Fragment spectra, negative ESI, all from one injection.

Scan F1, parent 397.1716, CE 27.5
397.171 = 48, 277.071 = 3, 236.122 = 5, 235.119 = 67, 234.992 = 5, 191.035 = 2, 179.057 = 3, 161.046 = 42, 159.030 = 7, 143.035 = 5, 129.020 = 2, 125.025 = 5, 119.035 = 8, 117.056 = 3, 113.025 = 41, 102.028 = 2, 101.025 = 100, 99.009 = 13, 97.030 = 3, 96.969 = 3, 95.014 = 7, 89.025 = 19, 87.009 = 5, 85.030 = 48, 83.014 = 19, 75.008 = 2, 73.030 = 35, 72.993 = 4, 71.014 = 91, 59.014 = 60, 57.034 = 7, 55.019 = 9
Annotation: The ion is C16H29O11-.
Assigned peaks: 55.019: C3H3O-; 57.034: C3H5O-; 59.014: C2H3O2-; 71.014: C3H3O2-; 73.030: C3H5O2-; 83.014: C4H3O2-; 85.030: C4H5O2-; 87.009: C3H3O3-; 89.025: C3H5O3-; 95.014: C5H3O2-; 99.009: C4H3O3-; 101.025: C4H5O3-; 113.025: C5H5O3-; 119.035: C4H7O4-; 125.025: C6H5O3-; 143.035: C6H7O4-; 159.030: C6H7O5-; 161.046: C6H9O5-; 235.119: C10H19O6-; 397.171: C16H29O11- (precursor)

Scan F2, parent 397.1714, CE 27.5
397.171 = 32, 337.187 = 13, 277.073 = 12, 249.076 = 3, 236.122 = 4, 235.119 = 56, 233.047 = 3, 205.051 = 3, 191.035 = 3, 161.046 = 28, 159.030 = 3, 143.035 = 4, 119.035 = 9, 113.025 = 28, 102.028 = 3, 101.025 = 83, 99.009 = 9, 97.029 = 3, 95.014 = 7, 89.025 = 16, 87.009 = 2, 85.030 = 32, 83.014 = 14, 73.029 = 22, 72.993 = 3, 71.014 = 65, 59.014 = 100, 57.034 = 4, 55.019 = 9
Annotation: The ion is C16H29O11-.
Assigned peaks: 55.019: C3H3O-; 57.034: C3H5O-; 59.014: C2H3O2-; 71.014: C3H3O2-; 73.029: C3H5O2-; 83.014: C4H3O2-; 85.030: C4H5O2-; 89.025: C3H5O3-; 95.014: C5H3O2-; 99.009: C4H3O3-; 101.025: C4H5O3-; 113.025: C5H5O3-; 119.035: C4H7O4-; 143.035: C6H7O4-; 161.046: C6H9O5-; 235.119: C10H19O6-; 397.171: C16H29O11- (precursor)

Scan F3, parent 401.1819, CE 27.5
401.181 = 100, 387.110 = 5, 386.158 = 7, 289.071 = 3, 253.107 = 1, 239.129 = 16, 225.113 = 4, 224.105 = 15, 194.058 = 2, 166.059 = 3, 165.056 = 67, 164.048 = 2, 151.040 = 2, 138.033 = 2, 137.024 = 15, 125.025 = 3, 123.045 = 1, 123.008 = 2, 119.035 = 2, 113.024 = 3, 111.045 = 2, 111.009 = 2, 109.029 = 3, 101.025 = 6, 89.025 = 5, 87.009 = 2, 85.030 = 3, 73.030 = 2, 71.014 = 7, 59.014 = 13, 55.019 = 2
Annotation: Ion C19H29O9-, likely [M-H]- of C19H30O9; structure open.
Assigned peaks: 59.014: C2H3O2-; 71.014: C3H3O2-; 85.030: C4H5O2-; 89.025: C3H5O3-; 101.025: C4H5O3-; 109.029: C6H5O2-; 113.024: C5H5O3-; 125.025: C6H5O3-; 137.024: C7H5O3-; 165.056: C9H9O3-; 224.105: C12H16O4-•; 225.113: C12H17O4-; 239.129: C13H19O4-; 386.158: C18H26O9-•; 401.181: C19H29O9- (precursor)

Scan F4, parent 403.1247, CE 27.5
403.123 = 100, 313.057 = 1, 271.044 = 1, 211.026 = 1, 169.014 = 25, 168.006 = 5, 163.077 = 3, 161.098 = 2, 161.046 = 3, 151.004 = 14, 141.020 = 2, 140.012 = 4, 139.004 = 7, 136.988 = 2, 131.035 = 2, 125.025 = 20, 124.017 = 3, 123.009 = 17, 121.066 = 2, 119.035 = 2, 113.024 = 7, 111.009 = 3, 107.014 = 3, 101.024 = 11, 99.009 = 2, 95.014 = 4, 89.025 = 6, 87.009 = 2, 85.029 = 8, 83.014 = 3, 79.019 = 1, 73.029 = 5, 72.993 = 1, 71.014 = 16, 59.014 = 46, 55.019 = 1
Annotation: Ion C17H23O11-, likely [M-H]- of C17H24O11; structure open.
Assigned peaks: 59.014: C2H3O2-; 71.014: C3H3O2-; 73.029: C3H5O2-; 83.014: C4H3O2-; 85.029: C4H5O2-; 87.009: C3H3O3-; 89.025: C3H5O3-; 95.014: C5H3O2-; 101.024: C4H5O3-; 111.009: C5H3O3-; 113.024: C5H5O3-; 119.035: C4H7O4-; 121.066: C8H9O-; 125.025: C6H5O3-; 141.020: C6H5O4-; 161.046: C6H9O5-; 163.077: C10H11O2-; 169.014: C7H5O5-; 403.123: C17H23O11- (precursor)
Ranked candidates for C17H24O11 [M-H]-: CC(O)C(C)OC1OC(COC(=O)c2cc(O)c(O)c(O)c2)C(O)C(O)C1O (in silico) (0.15); not listed (0.85)

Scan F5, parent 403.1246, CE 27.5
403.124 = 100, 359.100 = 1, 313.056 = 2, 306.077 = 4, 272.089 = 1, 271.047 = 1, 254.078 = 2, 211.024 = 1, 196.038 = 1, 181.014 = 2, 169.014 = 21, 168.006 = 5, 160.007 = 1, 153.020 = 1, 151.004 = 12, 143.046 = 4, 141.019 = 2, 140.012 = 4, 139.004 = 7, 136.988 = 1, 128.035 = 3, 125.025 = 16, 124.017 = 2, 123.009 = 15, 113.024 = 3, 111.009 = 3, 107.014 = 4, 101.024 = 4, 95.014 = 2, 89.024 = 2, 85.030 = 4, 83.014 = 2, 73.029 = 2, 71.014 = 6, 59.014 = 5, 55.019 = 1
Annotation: Ion C17H23O11-, likely [M-H]- of C17H24O11; structure open.
Assigned peaks: 55.019: C3H3O-; 59.014: C2H3O2-; 71.014: C3H3O2-; 73.029: C3H5O2-; 83.014: C4H3O2-; 85.030: C4H5O2-; 89.024: C3H5O3-; 95.014: C5H3O2-; 101.024: C4H5O3-; 111.009: C5H3O3-; 113.024: C5H5O3-; 125.025: C6H5O3-; 140.012: C6H4O4-•; 141.019: C6H5O4-; 153.020: C7H5O4-; 168.006: C7H4O5-•; 169.014: C7H5O5-; 181.014: C8H5O5-; 211.024: C9H7O6-; 271.047: C11H11O8-; 313.056: C13H13O9- (C4H10O2 lost); 359.100: C15H19O10- (C2H4O lost); 403.124: C17H23O11- (precursor)
Ranked candidates for C17H24O11 [M-H]-: CC(O)C(C)OC1OC(COC(=O)c2cc(O)c(O)c(O)c2)C(O)C(O)C1O (in silico) (0.15); not listed (0.85)

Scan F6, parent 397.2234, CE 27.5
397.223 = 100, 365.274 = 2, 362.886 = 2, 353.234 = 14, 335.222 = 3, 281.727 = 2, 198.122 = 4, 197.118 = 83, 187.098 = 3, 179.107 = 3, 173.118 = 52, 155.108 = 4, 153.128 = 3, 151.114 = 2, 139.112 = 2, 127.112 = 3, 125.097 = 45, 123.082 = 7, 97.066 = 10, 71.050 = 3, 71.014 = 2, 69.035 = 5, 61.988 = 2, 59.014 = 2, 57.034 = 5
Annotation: Ion C21H33O7-, likely [M-H]- of C21H34O7; structure open.
Assigned peaks: 57.034: C3H5O-; 69.035: C4H5O-; 97.066: C6H9O-; 123.082: C8H11O-; 125.097: C8H13O-; 155.108: C9H15O2-; 173.118: C9H17O3-; 197.118: C11H17O3-; 353.234: C20H33O5- (CO2 lost); 397.223: C21H33O7- (precursor)

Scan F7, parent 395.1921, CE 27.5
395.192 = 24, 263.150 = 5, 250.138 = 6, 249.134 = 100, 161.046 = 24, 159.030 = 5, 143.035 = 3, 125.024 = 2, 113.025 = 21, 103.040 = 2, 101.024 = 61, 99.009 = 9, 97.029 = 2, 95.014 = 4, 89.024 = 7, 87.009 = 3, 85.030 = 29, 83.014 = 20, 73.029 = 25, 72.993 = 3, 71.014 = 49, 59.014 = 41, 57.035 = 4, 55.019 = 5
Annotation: The ion is C17H31O10-.
Assigned peaks: 55.019: C3H3O-; 59.014: C2H3O2-; 71.014: C3H3O2-; 73.029: C3H5O2-; 83.014: C4H3O2-; 85.030: C4H5O2-; 89.024: C3H5O3-; 99.009: C4H3O3-; 101.024: C4H5O3-; 113.025: C5H5O3-; 159.030: C6H7O5-; 161.046: C6H9O5-; 249.134: C11H21O6-; 263.150: C12H23O6-; 395.192: C17H31O10- (precursor)

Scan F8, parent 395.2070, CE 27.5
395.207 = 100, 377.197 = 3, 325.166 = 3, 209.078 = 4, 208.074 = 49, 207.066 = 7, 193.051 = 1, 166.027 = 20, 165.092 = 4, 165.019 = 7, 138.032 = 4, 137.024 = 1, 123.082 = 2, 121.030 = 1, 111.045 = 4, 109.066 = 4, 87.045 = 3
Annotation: Ion C21H31O7-, likely [M-H]- of C21H32O7; structure open.
Assigned peaks: 87.045: C4H7O2-; 109.066: C7H9O-; 111.045: C6H7O2-; 165.019: C8H5O4-; 165.092: C10H13O2-; 166.027: C8H6O4-•; 207.066: C11H11O4-; 208.074: C11H12O4-•; 325.166: C17H25O6- (C4H6O lost); 377.197: C21H29O6- (H2O lost); 395.207: C21H31O7- (precursor)

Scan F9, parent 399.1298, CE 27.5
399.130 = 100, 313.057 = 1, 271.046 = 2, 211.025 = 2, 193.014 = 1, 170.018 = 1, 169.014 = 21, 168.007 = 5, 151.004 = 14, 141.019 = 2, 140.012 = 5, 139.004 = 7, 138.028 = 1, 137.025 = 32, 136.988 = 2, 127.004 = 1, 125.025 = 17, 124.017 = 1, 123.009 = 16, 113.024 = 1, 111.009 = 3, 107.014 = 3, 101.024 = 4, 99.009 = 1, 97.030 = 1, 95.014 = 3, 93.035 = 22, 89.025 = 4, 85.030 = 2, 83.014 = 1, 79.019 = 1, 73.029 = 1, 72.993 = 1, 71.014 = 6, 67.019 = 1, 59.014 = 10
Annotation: Ion C18H23O10-, likely [M-H]- of C18H24O10; structure open.
Assigned peaks: 59.014: C2H3O2-; 71.014: C3H3O2-; 83.014: C4H3O2-; 85.030: C4H5O2-; 89.025: C3H5O3-; 93.035: C6H5O-; 95.014: C5H3O2-; 101.024: C4H5O3-; 111.009: C5H3O3-; 113.024: C5H5O3-; 125.025: C6H5O3-; 137.025: C7H5O3-; 140.012: C6H4O4-•; 141.019: C6H5O4-; 168.007: C7H4O5-•; 169.014: C7H5O5-; 211.025: C9H7O6-; 271.046: C11H11O8-; 313.057: C13H13O9- (C5H10O lost); 399.130: C18H23O10- (precursor)
Ranked candidates for C18H24O10 [M-H]-: C=CC(C)(C)OC1OC(COC(=O)c2cc(O)c(O)c(O)c2)C(O)C(O)C1O (0.10); CC(C)=CCOC1OC(COC(=O)c2cc(O)c(O)c(O)c2)C(O)C(O)C1O (in silico) (0.04); not listed (0.86)

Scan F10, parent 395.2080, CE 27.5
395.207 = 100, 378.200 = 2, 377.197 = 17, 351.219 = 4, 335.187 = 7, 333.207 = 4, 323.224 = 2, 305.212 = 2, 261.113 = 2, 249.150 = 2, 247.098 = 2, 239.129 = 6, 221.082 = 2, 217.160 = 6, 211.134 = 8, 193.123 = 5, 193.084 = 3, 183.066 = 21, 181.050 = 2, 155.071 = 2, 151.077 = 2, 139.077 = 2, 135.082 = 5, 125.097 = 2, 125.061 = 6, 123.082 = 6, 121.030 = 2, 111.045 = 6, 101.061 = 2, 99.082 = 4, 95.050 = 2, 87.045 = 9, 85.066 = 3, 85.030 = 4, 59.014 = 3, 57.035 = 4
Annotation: The ion is C21H31O7-.
Assigned peaks: 57.035: C3H5O-; 59.014: C2H3O2-; 85.030: C4H5O2-; 85.066: C5H9O-; 87.045: C4H7O2-; 95.050: C6H7O-; 99.082: C6H11O-; 101.061: C5H9O2-; 111.045: C6H7O2-; 121.030: C7H5O2-; 123.082: C8H11O-; 125.061: C7H9O2-; 125.097: C8H13O-; 135.082: C9H11O-; 139.077: C8H11O2-; 151.077: C9H11O2-; 155.071: C8H11O3-; 181.050: C9H9O4-; 183.066: C9H11O4-; 193.123: C12H17O2-; 211.134: C12H19O3-; 217.160: C15H21O-; 221.082: C12H13O4-; 239.129: C13H19O4-; 247.098: C14H15O4-; 249.150: C15H21O3-; 261.113: C15H17O4-; 305.212: C19H29O3- (C2H2O4 lost); 323.224: C19H31O4- (C2O3 lost); 333.207: C20H29O4- (CH2O3 lost); 335.187: C19H27O5- (C2H4O2 lost); 351.219: C20H31O5- (CO2 lost); 377.197: C21H29O6- (H2O lost); 395.207: C21H31O7- (precursor)

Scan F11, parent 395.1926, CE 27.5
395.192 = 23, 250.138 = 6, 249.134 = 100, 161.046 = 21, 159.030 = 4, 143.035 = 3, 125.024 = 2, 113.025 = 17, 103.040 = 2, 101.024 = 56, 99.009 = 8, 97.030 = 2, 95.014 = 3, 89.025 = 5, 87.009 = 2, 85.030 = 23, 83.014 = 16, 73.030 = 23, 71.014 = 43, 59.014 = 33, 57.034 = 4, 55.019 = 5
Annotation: The ion is C17H31O10-.
Assigned peaks: 55.019: C3H3O-; 59.014: C2H3O2-; 71.014: C3H3O2-; 73.030: C3H5O2-; 83.014: C4H3O2-; 85.030: C4H5O2-; 89.025: C3H5O3-; 99.009: C4H3O3-; 101.024: C4H5O3-; 113.025: C5H5O3-; 161.046: C6H9O5-; 249.134: C11H21O6-; 395.192: C17H31O10- (precursor)

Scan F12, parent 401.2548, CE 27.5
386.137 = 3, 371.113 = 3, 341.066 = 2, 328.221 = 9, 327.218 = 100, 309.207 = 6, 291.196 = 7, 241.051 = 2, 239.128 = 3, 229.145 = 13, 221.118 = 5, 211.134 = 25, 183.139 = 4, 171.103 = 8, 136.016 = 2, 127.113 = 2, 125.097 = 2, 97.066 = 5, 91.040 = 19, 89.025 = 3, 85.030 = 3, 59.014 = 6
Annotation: The ion is C21H37O7-. Class: Fatty Acyls.
Assigned peaks: 59.014: C2H3O2-; 91.040: C3H7O3-; 97.066: C6H9O-; 171.103: C9H15O3-; 211.134: C12H19O3-; 229.145: C12H21O4-; 291.196: C18H27O3-; 309.207: C18H29O4- (C3H8O3 lost); 327.218: C18H31O5- (C3H6O2 lost)

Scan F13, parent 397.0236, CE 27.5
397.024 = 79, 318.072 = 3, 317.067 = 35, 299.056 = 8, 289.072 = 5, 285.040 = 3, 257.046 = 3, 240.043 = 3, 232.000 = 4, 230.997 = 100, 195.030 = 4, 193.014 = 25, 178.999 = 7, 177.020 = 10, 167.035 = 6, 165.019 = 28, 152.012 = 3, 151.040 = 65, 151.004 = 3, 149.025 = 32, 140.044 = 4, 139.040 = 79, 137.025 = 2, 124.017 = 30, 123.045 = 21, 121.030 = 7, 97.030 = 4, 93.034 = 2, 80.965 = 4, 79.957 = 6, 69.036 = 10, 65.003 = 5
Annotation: The ion is C16H13O10S-.
Assigned peaks: 65.003: C4HO-; 97.030: C5H5O2-; 121.030: C7H5O2-; 123.045: C7H7O2-; 124.017: C6H4O3-•; 139.040: C7H7O3-; 149.025: C8H5O3-; 151.040: C8H7O3-; 165.019: C8H5O4-; 167.035: C8H7O4-; 177.020: C9H5O4-; 193.014: C9H5O5-; 230.997: C8H7O6S-; 289.072: C15H13O6-; 299.056: C16H11O6- (H2O4S lost); 317.067: C16H13O7- (SO3 lost); 397.024: C16H13O10S- (precursor)

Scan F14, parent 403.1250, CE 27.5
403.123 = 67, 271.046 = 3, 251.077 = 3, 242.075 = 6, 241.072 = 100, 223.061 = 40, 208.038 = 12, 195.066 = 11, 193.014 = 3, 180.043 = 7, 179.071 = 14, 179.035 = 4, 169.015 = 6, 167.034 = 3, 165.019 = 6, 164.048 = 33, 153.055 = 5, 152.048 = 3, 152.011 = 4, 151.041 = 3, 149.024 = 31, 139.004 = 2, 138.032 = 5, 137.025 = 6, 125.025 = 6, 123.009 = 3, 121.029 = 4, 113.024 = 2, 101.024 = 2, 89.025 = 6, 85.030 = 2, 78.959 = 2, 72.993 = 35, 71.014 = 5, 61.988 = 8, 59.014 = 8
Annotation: The ion is C17H23O11-.
Assigned peaks: 59.014: C2H3O2-; 71.014: C3H3O2-; 72.993: C2HO3-; 89.025: C3H5O3-; 125.025: C6H5O3-; 137.025: C7H5O3-; 149.024: C8H5O3-; 153.055: C8H9O3-; 164.048: C9H8O3-•; 165.019: C8H5O4-; 169.015: C7H5O5-; 179.035: C9H7O4-; 179.071: C10H11O3-; 195.066: C10H11O4-; 208.038: C10H8O5-•; 223.061: C11H11O5-; 241.072: C11H13O6-; 403.123: C17H23O11- (precursor)

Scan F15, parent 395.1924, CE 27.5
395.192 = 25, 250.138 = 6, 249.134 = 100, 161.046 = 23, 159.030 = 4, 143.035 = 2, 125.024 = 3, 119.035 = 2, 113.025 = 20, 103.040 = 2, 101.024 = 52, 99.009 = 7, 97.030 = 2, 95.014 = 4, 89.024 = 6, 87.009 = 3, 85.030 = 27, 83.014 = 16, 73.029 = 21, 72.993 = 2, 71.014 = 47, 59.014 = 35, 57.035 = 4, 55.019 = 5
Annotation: The ion is C17H31O10-.
Assigned peaks: 55.019: C3H3O-; 59.014: C2H3O2-; 71.014: C3H3O2-; 73.029: C3H5O2-; 83.014: C4H3O2-; 85.030: C4H5O2-; 89.024: C3H5O3-; 99.009: C4H3O3-; 101.024: C4H5O3-; 113.025: C5H5O3-; 159.030: C6H7O5-; 161.046: C6H9O5-; 249.134: C11H21O6-; 395.192: C17H31O10- (precursor)

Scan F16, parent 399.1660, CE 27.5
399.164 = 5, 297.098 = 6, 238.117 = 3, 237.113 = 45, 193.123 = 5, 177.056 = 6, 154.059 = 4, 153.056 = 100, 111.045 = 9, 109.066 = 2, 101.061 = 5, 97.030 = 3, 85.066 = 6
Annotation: Ion C19H27O9-, likely [M-H]- of C19H28O9; structure open.
Assigned peaks: 85.066: C5H9O-; 101.061: C5H9O2-; 111.045: C6H7O2-; 153.056: C8H9O3-; 177.056: C10H9O3-; 193.123: C12H17O2-; 237.113: C13H17O4-; 297.098: C14H17O7-; 399.164: C19H27O9- (precursor)
Ranked candidates for C19H28O9 [M-H]-: Cc1c(O)c(C)c(OC2OC(CO)C(O)C(O)C2O)c(C(=O)CC(C)C)c1O (0.24); Cc1c(O)c(C(=O)CC(C)C)c(O)c(C)c1OC1OC(CO)C(O)C(O)C1O (in silico) (0.03); not listed (0.73)

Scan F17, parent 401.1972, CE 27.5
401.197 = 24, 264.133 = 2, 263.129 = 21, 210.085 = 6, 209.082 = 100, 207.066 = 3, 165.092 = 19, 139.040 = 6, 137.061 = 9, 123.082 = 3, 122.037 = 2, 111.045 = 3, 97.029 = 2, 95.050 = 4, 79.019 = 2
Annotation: Ion C23H29O6-, likely [M-H]- of C23H30O6; structure open.
Assigned peaks: 137.061: C8H9O2-; 139.040: C7H7O3-; 165.092: C10H13O2-; 209.082: C11H13O4-; 263.129: C15H19O4-; 401.197: C23H29O6- (precursor)

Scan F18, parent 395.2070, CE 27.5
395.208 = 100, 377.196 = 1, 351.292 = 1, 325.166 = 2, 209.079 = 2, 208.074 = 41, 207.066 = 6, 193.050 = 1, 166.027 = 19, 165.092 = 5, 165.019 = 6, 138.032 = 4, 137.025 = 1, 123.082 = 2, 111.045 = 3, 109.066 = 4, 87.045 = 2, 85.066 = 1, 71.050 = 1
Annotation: Ion C21H31O7-, likely [M-H]- of C21H32O7; structure open.
Assigned peaks: 87.045: C4H7O2-; 109.066: C7H9O-; 111.045: C6H7O2-; 123.082: C8H11O-; 165.019: C8H5O4-; 165.092: C10H13O2-; 166.027: C8H6O4-•; 207.066: C11H11O4-; 208.074: C11H12O4-•; 325.166: C17H25O6- (C4H6O lost); 395.208: C21H31O7- (precursor)

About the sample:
Species named by the depositors: Callistemon rigidus
MS platform: Q Exactive
Project: Reference metabolome of Callistemon rigidus, several tissues, redundant spectra removed
